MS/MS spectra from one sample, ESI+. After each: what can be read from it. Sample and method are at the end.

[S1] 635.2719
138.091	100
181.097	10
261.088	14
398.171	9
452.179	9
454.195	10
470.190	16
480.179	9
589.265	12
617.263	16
Likely formula C33H38N4O9 ([M+H]+, ion C33H39N4O9+). It comes off at 5.1 min.
Peaks:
- 138.091 C8H12NO+
- 181.097 C9H13N2O2+
- 261.088 C13H13N2O4+
- 398.171 C21H24N3O5+
- 589.265 C32H37N4O7+ (CH2O2 lost)
- 617.263 C33H37N4O8+ (H2O lost)

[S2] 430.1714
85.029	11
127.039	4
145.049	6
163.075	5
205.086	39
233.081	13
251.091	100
Likely formula C19H24O10 ([M+NH4]+, ion C19H28NO10+). Likely class: Organooxygen compounds. It comes off at 5.2 min.
Peaks:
- 85.029 C4H5O2+
- 145.049 C6H9O4+
- 163.075 C10H11O2+
- 205.086 C12H13O3+
- 233.081 C13H13O4+ (C6H15NO6 lost)
- 251.091 C13H15O5+ (C6H13NO5 lost)

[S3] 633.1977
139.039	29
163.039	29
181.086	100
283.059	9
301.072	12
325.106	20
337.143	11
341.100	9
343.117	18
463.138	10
Likely formula C34H32O12 ([M+H]+, ion C34H33O12+). It comes off at 5.2 min.
Peaks:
- 139.039 C7H7O3+
- 163.039 C9H7O3+
- 181.086 C10H13O3+
- 283.059 C16H11O5+
- 301.072 C16H13O6+
- 325.106 C19H17O5+
- 337.143 C21H21O4+
- 343.117 C19H19O6+
- 463.138 C26H23O8+ (C8H10O4 lost)

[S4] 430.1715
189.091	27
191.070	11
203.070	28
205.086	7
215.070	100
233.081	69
Likely formula C19H24O10 ([M+NH4]+, ion C19H28NO10+). It comes off at 5.2 min.
Peaks:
- 189.091 C12H13O2+
- 191.070 C11H11O3+
- 203.070 C12H11O3+
- 205.086 C12H13O3+
- 215.070 C13H11O3+
- 233.081 C13H13O4+ (C6H15NO6 lost)

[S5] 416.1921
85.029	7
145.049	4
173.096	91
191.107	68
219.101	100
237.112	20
Likely formula C19H26O9 ([M+NH4]+, ion C19H30NO9+). It comes off at 5.2 min.
Peaks:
- 85.029 C4H5O2+
- 145.049 C6H9O4+
- 173.096 C12H13O+
- 191.107 C12H15O2+
- 219.101 C13H15O3+ (C6H15NO6 lost)
- 237.112 C13H17O4+ (C6H13NO5 lost)

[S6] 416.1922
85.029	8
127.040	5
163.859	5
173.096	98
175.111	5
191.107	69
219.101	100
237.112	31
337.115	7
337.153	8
Likely formula C19H26O9 ([M+NH4]+, ion C19H30NO9+). It comes off at 5.3 min.
Peaks:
- 85.029 C4H5O2+
- 127.040 C6H7O3+
- 173.096 C12H13O+
- 175.111 C12H15O+
- 191.107 C12H15O2+
- 219.101 C13H15O3+ (C6H15NO6 lost)
- 237.112 C13H17O4+ (C6H13NO5 lost)

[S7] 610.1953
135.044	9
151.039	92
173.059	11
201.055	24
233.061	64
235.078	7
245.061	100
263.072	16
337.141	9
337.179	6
No annotation. It comes off at 5.3 min.

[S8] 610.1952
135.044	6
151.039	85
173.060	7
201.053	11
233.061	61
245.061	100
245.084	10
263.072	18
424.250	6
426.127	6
Unknown. It comes off at 5.3 min.

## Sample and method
Species: Zamia pumila
MS platform: Orbitrap Fusion
Material: stem
Setting: botanical garden, adult live plants
Study: UM Matthaei botanical garden & Herbarium
Keywords: Plant peptides
